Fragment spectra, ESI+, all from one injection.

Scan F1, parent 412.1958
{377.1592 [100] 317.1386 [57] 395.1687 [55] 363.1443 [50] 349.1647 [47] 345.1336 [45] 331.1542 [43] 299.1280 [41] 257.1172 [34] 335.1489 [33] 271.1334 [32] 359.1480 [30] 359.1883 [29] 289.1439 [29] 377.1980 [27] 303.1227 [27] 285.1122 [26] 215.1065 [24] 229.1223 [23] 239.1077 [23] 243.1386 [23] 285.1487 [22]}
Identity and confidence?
The ion is C20H30NO8+. (p = 1.00). tR 6.9 min.
Fragment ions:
  215.1065: C14H15O2+
  229.1223: C15H17O2+
  243.1386: C16H19O2+
  271.1334: C17H19O3+
  285.1122: C17H17O4+
  285.1487: C18H21O3+
  289.1439: C17H21O4+
  299.1280: C18H19O4+
  303.1227: C17H19O5+
  317.1386: C18H21O5+ (C2H9NO3 lost)
  331.1542: C19H23O5+ (CH7NO3 lost)
  335.1489: C18H23O6+ (C2H7NO2 lost)
  345.1336: C19H21O6+ (CH9NO2 lost)
  349.1647: C19H25O6+ (CH5NO2 lost)
  363.1443: C19H23O7+ (CH7NO lost)
  377.1592: C20H25O7+ (H2O + NH3 lost)

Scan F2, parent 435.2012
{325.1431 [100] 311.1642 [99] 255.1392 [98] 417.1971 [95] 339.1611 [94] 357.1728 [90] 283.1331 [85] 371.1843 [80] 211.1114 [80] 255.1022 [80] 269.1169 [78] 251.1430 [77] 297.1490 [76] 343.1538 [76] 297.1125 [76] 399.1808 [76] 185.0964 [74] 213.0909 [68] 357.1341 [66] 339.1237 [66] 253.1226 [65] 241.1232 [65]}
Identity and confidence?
Ion C23H31O8+, likely [M+H]+ of C23H30O8; structure open. (p = 0.92). tR 6.8 min.
Fragment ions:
  185.0964: C13H13O+
  211.1114: C15H15O+
  213.0909: C14H13O2+
  241.1232: C16H17O2+
  251.1430: C18H19O+
  253.1226: C17H17O2+
  255.1022: C16H15O3+
  255.1392: C17H19O2+
  269.1169: C17H17O3+
  283.1331: C18H19O3+
  297.1490: C19H21O3+
  311.1642: C20H23O3+
  325.1431: C20H21O4+
  339.1237: C20H19O5+ (C3H12O3 lost)
  343.1538: C20H23O5+ (C3H8O3 lost)
  357.1341: C20H21O6+ (C3H10O2 lost)
  399.1808: C23H27O6+ (2 H2O lost)

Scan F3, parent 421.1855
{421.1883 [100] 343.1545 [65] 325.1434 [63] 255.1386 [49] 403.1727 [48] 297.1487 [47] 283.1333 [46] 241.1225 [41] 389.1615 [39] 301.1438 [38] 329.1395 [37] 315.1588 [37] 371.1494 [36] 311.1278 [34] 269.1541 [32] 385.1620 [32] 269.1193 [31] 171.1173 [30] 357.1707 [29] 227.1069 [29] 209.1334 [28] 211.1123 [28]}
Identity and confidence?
The ion is C22H29O8+. (p = 1.00). tR 6.9 min.
Fragment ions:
  171.1173: C13H15+
  209.1334: C16H17+
  211.1123: C15H15O+
  227.1069: C15H15O2+
  241.1225: C16H17O2+
  255.1386: C17H19O2+
  269.1541: C18H21O2+
  283.1333: C18H19O3+
  297.1487: C19H21O3+
  301.1438: C18H21O4+
  311.1278: C19H19O4+
  315.1588: C19H23O4+
  325.1434: C20H21O4+ (C2H8O4 lost)
  329.1395: C19H21O5+ (C3H8O3 lost)
  343.1545: C20H23O5+ (C2H6O3 lost)
  357.1707: C21H25O5+ (CH2O2 + H2O lost)
  371.1494: C21H23O6+ (CH6O2 lost)
  421.1883: precursor

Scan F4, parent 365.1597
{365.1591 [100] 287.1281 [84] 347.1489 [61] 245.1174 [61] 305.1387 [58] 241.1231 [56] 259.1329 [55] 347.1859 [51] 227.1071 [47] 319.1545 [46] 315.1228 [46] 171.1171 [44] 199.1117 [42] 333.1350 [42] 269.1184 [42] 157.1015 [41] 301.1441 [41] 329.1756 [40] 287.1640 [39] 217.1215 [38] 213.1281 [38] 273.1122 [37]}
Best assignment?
The ion is C19H25O7+. (p = 1.00). tR 6.9 min.
Fragment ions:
  157.1015: C12H13+
  171.1171: C13H15+
  199.1117: C14H15O+
  213.1281: C15H17O+
  217.1215: C14H17O2+
  227.1071: C15H15O2+
  241.1231: C16H17O2+
  245.1174: C15H17O3+
  259.1329: C16H19O3+
  269.1184: C17H17O3+ (C2H8O4 lost)
  273.1122: C16H17O4+ (C3H8O3 lost)
  287.1281: C17H19O4+ (C2H6O3 lost)
  287.1640: C18H23O3+ (CH2O4 lost)
  301.1441: C18H21O4+ (CH2O2 + H2O lost)
  305.1387: C17H21O5+ (C2H4O2 lost)
  315.1228: C18H19O5+ (CH6O2 lost)
  319.1545: C18H23O5+ (CH2O2 lost)
  347.1489: C19H23O6+ (H2O lost)
  365.1591: precursor

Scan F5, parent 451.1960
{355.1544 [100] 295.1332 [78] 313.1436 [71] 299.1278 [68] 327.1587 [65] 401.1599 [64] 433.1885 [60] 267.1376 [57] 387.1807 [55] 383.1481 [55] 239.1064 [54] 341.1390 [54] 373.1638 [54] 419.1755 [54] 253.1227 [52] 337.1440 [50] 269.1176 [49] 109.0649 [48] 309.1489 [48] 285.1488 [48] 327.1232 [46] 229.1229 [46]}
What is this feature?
Ion C23H31O9+, likely [M+H]+ of C23H30O9; structure open. (p = 0.82). tR 6.8 min.
Fragment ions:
  109.0649: C7H9O+
  229.1229: C15H17O2+
  239.1064: C16H15O2+
  253.1227: C17H17O2+
  267.1376: C18H19O2+
  269.1176: C17H17O3+
  285.1488: C18H21O3+
  299.1278: C18H19O4+
  309.1489: C20H21O3+
  313.1436: C19H21O4+
  327.1587: C20H23O4+
  337.1440: C21H21O4+
  341.1390: C20H21O5+
  355.1544: C21H23O5+ (C2H8O4 lost)
  373.1638: C21H25O6+ (C2H6O3 lost)
  383.1481: C22H23O6+ (CH8O3 lost)
  387.1807: C22H27O6+ (CH2O2 + H2O lost)
  401.1599: C22H25O7+ (CH6O2 lost)

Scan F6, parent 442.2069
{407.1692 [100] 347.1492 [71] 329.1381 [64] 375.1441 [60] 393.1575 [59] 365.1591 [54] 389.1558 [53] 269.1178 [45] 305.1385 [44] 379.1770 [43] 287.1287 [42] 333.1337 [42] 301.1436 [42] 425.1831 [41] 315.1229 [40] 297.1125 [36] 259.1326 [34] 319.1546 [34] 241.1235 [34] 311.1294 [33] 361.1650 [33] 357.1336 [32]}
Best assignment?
Ion C21H32NO9+, likely [M+NH4]+ of C21H28O9; structure open. (p = 0.98). tR 6.8 min.
Fragment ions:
  241.1235: C16H17O2+
  259.1326: C16H19O3+
  297.1125: C18H17O4+
  301.1436: C18H21O4+
  305.1385: C17H21O5+
  315.1229: C18H19O5+
  319.1546: C18H23O5+
  329.1381: C19H21O5+
  333.1337: C18H21O6+
  347.1492: C19H23O6+ (C2H9NO3 lost)
  357.1336: C20H21O6+ (CH11NO3 lost)
  361.1650: C20H25O6+ (CH7NO3 lost)
  365.1591: C19H25O7+ (C2H7NO2 lost)
  375.1441: C20H23O7+ (CH9NO2 lost)
  407.1692: C21H27O8+ (H2O + NH3 lost)

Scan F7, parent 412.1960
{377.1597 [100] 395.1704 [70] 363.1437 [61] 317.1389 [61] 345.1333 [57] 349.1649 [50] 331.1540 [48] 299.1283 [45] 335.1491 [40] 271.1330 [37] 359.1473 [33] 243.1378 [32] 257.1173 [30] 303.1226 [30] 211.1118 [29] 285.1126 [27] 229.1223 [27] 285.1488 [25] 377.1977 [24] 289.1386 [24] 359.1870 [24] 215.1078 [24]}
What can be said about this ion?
Ion C20H30NO8+, likely [M+NH4]+ of C20H26O8; structure open. (p = 0.98). tR 6.7 min.
Fragment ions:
  211.1118: C15H15O+
  215.1078: C14H15O2+
  229.1223: C15H17O2+
  243.1378: C16H19O2+
  271.1330: C17H19O3+
  285.1126: C17H17O4+
  285.1488: C18H21O3+
  299.1283: C18H19O4+
  303.1226: C17H19O5+
  317.1389: C18H21O5+ (C2H9NO3 lost)
  331.1540: C19H23O5+ (CH7NO3 lost)
  335.1491: C18H23O6+ (C2H7NO2 lost)
  345.1333: C19H21O6+ (CH9NO2 lost)
  349.1649: C19H25O6+ (CH5NO2 lost)
  363.1437: C19H23O7+ (CH7NO lost)
  377.1597: C20H25O7+ (H2O + NH3 lost)
  395.1704: C20H27O8+ (NH3 lost)

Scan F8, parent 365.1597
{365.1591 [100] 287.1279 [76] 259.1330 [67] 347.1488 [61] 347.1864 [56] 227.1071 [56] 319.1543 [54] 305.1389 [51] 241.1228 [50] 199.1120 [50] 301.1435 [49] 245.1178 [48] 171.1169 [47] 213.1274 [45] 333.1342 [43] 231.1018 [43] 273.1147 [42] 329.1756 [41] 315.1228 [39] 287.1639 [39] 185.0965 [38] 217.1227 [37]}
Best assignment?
The ion is C19H25O7+. (p = 1.00). tR 6.8 min.
Fragment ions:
  171.1169: C13H15+
  185.0965: C13H13O+
  199.1120: C14H15O+
  213.1274: C15H17O+
  217.1227: C14H17O2+
  227.1071: C15H15O2+
  231.1018: C14H15O3+
  241.1228: C16H17O2+
  245.1178: C15H17O3+
  259.1330: C16H19O3+
  287.1279: C17H19O4+ (C2H6O3 lost)
  287.1639: C18H23O3+ (CH2O4 lost)
  301.1435: C18H21O4+ (CH2O2 + H2O lost)
  305.1389: C17H21O5+ (C2H4O2 lost)
  315.1228: C18H19O5+ (CH6O2 lost)
  319.1543: C18H23O5+ (CH2O2 lost)
  333.1342: C18H21O6+ (CH4O lost)
  347.1488: C19H23O6+ (H2O lost)
  365.1591: precursor

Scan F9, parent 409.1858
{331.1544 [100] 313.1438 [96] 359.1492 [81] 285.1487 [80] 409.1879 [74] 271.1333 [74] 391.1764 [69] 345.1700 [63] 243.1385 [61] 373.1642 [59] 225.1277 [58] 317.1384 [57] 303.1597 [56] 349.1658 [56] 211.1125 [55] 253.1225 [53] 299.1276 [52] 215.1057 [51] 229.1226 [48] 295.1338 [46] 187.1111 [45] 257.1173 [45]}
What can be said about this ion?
Ion C21H29O8+, likely [M+H]+ of C21H28O8; structure open. (p = 0.95). tR 6.8 min.
Fragment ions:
  187.1111: C13H15O+
  211.1125: C15H15O+
  225.1277: C16H17O+
  229.1226: C15H17O2+
  243.1385: C16H19O2+
  257.1173: C16H17O3+
  271.1333: C17H19O3+
  285.1487: C18H21O3+
  295.1338: C19H19O3+
  299.1276: C18H19O4+
  303.1597: C18H23O4+
  313.1438: C19H21O4+ (C2H8O4 lost)
  317.1384: C18H21O5+ (C3H8O3 lost)
  331.1544: C19H23O5+ (C2H6O3 lost)
  345.1700: C20H25O5+ (CH2O2 + H2O lost)
  349.1658: C19H25O6+ (C2H4O2 lost)
  359.1492: C20H23O6+ (CH6O2 lost)
  373.1642: C21H25O6+ (2 H2O lost)
  391.1764: C21H27O7+ (H2O lost)
  409.1879: precursor

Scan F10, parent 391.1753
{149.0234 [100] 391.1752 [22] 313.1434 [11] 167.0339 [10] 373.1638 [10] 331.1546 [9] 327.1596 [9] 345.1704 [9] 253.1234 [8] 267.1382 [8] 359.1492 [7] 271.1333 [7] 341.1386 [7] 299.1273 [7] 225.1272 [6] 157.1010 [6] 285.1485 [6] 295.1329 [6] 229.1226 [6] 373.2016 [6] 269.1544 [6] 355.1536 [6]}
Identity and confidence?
The ion is C21H27O7+. (p = 1.00). tR 6.9 min.
Fragment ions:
  149.0234: C8H5O3+
  157.1010: C12H13+
  167.0339: C8H7O4+
  225.1272: C16H17O+
  229.1226: C15H17O2+
  253.1234: C17H17O2+
  267.1382: C18H19O2+
  269.1544: C18H21O2+
  271.1333: C17H19O3+
  285.1485: C18H21O3+
  295.1329: C19H19O3+ (C2H8O4 lost)
  299.1273: C18H19O4+ (C3H8O3 lost)
  313.1434: C19H21O4+ (C2H6O3 lost)
  327.1596: C20H23O4+ (CH2O2 + H2O lost)
  331.1546: C19H23O5+ (C2H4O2 lost)
  341.1386: C20H21O5+ (CH6O2 lost)
  345.1704: C20H25O5+ (CH2O2 lost)
  355.1536: C21H23O5+ (2 H2O lost)
  359.1492: C20H23O6+ (CH4O lost)
  373.1638: C21H25O6+ (H2O lost)
  391.1752: precursor

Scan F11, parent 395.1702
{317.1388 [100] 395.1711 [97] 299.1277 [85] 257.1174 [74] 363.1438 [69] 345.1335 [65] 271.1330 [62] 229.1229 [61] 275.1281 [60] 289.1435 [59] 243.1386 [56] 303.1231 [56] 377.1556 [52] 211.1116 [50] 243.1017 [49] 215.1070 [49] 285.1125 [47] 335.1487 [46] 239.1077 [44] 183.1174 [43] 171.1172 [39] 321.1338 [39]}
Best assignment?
The ion is C20H27O8+. (p = 1.00). tR 6.9 min.
Fragment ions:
  171.1172: C13H15+
  183.1174: C14H15+
  211.1116: C15H15O+
  215.1070: C14H15O2+
  229.1229: C15H17O2+
  243.1017: C15H15O3+
  243.1386: C16H19O2+
  257.1174: C16H17O3+
  271.1330: C17H19O3+
  275.1281: C16H19O4+
  285.1125: C17H17O4+
  289.1435: C17H21O4+
  299.1277: C18H19O4+ (C2H8O4 lost)
  303.1231: C17H19O5+ (C3H8O3 lost)
  317.1388: C18H21O5+ (C2H6O3 lost)
  321.1338: C17H21O6+ (C3H6O2 lost)
  335.1487: C18H23O6+ (C2H4O2 lost)
  345.1335: C19H21O6+ (CH6O2 lost)
  363.1438: C19H23O7+ (CH4O lost)
  395.1711: precursor

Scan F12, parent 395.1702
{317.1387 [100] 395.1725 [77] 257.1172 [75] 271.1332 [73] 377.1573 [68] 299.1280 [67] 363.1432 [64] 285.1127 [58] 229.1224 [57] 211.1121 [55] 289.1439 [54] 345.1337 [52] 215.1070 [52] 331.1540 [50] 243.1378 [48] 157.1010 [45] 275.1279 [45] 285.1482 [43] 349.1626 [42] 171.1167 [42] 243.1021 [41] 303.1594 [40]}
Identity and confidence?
The ion is C20H27O8+. (p = 1.00). tR 6.8 min.
Fragment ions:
  157.1010: C12H13+
  171.1167: C13H15+
  211.1121: C15H15O+
  215.1070: C14H15O2+
  229.1224: C15H17O2+
  243.1021: C15H15O3+
  243.1378: C16H19O2+
  257.1172: C16H17O3+
  271.1332: C17H19O3+
  275.1279: C16H19O4+
  285.1127: C17H17O4+
  285.1482: C18H21O3+
  289.1439: C17H21O4+
  299.1280: C18H19O4+ (C2H8O4 lost)
  303.1594: C18H23O4+ (C2H4O4 lost)
  317.1387: C18H21O5+ (C2H6O3 lost)
  331.1540: C19H23O5+ (CH2O2 + H2O lost)
  345.1337: C19H21O6+ (CH6O2 lost)
  363.1432: C19H23O7+ (CH4O lost)
  395.1725: precursor

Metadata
Source given for the study: environmental samples
MS platform: Q Exactive
Preparation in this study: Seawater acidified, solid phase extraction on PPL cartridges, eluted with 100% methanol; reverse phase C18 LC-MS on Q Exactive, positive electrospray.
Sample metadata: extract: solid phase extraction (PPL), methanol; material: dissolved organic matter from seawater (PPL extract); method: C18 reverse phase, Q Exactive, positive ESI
Dataset: Lab ETNP 2017 and 2018
Repository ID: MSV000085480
